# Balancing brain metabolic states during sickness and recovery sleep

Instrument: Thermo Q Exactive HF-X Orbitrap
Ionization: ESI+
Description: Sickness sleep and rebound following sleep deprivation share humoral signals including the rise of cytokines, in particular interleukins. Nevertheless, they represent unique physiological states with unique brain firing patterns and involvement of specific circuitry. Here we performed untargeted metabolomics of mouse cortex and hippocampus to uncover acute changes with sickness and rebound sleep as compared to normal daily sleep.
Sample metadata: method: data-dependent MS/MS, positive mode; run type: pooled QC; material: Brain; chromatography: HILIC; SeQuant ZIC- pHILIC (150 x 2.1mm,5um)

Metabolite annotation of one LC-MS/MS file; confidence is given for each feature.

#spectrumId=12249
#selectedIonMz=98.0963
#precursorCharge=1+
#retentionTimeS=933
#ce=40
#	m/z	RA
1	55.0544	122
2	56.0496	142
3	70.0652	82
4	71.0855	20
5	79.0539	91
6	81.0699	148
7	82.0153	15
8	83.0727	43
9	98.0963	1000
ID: The ion is C6H12N+.

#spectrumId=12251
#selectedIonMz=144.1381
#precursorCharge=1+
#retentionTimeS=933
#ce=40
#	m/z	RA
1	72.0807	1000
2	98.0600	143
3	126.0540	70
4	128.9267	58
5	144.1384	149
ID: The ion is C8H18NO+.

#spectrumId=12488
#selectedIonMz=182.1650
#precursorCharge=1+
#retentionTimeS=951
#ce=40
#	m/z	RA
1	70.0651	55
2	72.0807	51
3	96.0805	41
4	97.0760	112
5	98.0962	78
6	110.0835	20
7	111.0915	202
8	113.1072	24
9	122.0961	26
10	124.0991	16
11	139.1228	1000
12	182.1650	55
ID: Likely formula C10H19N3 ([M+H]+, ion C10H20N3+).

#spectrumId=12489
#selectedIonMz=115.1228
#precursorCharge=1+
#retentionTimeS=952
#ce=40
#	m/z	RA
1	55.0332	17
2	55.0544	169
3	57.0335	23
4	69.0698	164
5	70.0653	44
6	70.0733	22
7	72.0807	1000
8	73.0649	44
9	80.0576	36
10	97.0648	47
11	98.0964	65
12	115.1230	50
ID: Likely formula C6H14N2 ([M+H]+, ion C6H15N2+).
Structure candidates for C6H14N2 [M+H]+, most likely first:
2,4,5-trimethylimidazolidine, CC1NC(C)C(C)N1 (3%)
2-methyl-1,3-diazepane, CC1NCCCCN1 (3%)
N'-ethenylbutane-1,4-diamine, C=CNCCCCN (3%)
2-(aziridin-1-yl)-2-methylpropan-1-amine, CC(C)(CN)N1CC1 (3%)
none of these (88%)

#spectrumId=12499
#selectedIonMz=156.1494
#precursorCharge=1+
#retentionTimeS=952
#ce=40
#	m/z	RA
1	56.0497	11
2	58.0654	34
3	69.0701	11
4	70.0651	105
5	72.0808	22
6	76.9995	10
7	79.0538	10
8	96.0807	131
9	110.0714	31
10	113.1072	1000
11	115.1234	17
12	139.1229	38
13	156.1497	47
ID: Likely formula C8H17N3 ([M+H]+, ion C8H18N3+).
Structure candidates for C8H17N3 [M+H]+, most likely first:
1-[2-(aziridin-1-yl)ethyl]piperazine, C1CN(CCN2CC2)CCN1 (10%)
none of these (90%)

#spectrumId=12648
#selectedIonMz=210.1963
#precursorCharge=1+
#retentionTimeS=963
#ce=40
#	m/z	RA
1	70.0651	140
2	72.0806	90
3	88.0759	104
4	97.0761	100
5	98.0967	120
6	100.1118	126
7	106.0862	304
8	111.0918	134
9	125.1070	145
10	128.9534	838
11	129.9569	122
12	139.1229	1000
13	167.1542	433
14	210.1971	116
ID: The ion is C12H24N3+.

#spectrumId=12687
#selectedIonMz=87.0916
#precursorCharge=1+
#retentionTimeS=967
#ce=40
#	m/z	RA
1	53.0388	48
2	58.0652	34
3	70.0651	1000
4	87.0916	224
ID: The ion is C4H11N2+. Another ion of the same compound would help confirm this.

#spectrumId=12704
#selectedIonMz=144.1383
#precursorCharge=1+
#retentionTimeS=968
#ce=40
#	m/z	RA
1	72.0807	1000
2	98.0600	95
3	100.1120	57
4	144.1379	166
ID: The ion is C8H18NO+.

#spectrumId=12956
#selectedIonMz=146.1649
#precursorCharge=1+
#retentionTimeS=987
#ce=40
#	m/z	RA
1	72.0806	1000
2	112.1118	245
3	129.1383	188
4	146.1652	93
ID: Best structure, with high confidence: spermidine, NCCCCNCCCN (C7H19N3, [M+H]+).
Structure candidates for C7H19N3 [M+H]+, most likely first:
spermidine, NCCCCNCCCN (91%)
none of these (9%)

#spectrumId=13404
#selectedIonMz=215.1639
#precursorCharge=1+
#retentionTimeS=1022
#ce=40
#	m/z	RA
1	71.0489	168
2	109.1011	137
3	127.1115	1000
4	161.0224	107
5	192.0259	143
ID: The ion is C12H23O3+.
Structure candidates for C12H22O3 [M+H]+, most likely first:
1-(4,5-dimethyloxolan-2-yl)ethyl 2-methylpropanoate, CC(C)C(=O)OC(C)C1CC(C)C(C)O1 (24%)
(3-methyloxiran-2-yl)methyl octanoate, CCCCCCCC(=O)OCC1OC1C (9%)
(2,4,4-trimethyloxolan-2-yl)methyl 2-methylpropanoate, CC(C)C(=O)OCC1(C)CC(C)(C)CO1 (5%)
none of these (62%)

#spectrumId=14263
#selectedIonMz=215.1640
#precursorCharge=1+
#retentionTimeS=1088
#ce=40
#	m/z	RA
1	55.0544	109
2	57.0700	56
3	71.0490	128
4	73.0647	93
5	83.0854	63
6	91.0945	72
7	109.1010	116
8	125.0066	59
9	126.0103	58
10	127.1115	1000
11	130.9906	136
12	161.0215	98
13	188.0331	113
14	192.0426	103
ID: The ion is C12H23O3+.

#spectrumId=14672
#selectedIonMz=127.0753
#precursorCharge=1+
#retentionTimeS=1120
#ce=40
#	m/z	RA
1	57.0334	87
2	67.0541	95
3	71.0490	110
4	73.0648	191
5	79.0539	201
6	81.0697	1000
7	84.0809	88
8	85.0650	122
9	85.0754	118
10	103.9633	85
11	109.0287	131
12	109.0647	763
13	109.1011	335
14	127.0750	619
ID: Likely formula C7H10O2 ([M+H]+, ion C7H11O2+).

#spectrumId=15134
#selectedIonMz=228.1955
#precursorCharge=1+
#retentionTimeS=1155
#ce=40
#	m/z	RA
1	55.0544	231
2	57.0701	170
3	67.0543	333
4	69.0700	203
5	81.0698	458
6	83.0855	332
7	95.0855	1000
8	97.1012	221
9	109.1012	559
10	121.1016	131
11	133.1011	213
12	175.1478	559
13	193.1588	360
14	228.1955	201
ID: The ion is C13H26NO2+.

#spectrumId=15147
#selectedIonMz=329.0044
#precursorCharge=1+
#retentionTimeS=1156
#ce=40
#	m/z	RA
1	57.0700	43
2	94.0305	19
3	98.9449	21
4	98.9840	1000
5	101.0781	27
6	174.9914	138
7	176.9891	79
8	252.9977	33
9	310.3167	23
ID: Formula only (level 4): C6H10N4O8P2, [M+H]+.

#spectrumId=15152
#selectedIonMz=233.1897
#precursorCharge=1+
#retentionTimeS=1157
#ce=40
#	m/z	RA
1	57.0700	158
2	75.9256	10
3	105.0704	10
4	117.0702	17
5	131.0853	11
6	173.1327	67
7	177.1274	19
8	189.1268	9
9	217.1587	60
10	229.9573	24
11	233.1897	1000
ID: The ion is C16H25O+. May be an in-source fragment.

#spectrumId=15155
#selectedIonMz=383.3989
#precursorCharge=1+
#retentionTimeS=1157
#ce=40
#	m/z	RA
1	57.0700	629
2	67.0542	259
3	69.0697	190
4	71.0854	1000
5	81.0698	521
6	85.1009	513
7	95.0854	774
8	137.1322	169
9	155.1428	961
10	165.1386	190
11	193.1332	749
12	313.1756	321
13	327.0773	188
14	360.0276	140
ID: Ion C24H51N2O+; neutral C24H50N2O, RDBE 1; structure open.

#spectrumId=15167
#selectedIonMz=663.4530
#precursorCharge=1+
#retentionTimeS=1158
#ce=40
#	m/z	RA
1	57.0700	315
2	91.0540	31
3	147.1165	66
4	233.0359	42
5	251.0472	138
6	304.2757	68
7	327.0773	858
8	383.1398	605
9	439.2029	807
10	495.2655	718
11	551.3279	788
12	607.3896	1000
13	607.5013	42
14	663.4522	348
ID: Formula only (level 4): C42H63O4P, [M+H]+.

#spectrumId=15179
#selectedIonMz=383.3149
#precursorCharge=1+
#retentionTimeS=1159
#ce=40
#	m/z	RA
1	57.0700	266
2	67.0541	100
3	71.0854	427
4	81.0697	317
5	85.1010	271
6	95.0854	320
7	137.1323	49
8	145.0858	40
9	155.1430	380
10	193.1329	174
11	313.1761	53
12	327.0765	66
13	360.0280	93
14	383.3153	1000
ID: The ion is C23H43O4+. May be an in-source fragment.

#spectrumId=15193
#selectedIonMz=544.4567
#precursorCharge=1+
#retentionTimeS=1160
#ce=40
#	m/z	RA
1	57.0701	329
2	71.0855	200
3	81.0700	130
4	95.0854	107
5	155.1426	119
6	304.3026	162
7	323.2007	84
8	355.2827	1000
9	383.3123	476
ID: Likely formula C31H58O6 ([M+NH4]+, ion C31H62NO6+).

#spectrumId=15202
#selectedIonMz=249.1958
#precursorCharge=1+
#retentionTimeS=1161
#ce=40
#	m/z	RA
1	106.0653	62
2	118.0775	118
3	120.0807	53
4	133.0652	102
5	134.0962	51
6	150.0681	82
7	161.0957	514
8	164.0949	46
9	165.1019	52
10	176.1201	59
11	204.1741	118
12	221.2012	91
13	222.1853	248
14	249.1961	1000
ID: Best ion formula, uncertain: C15H25N2O+.
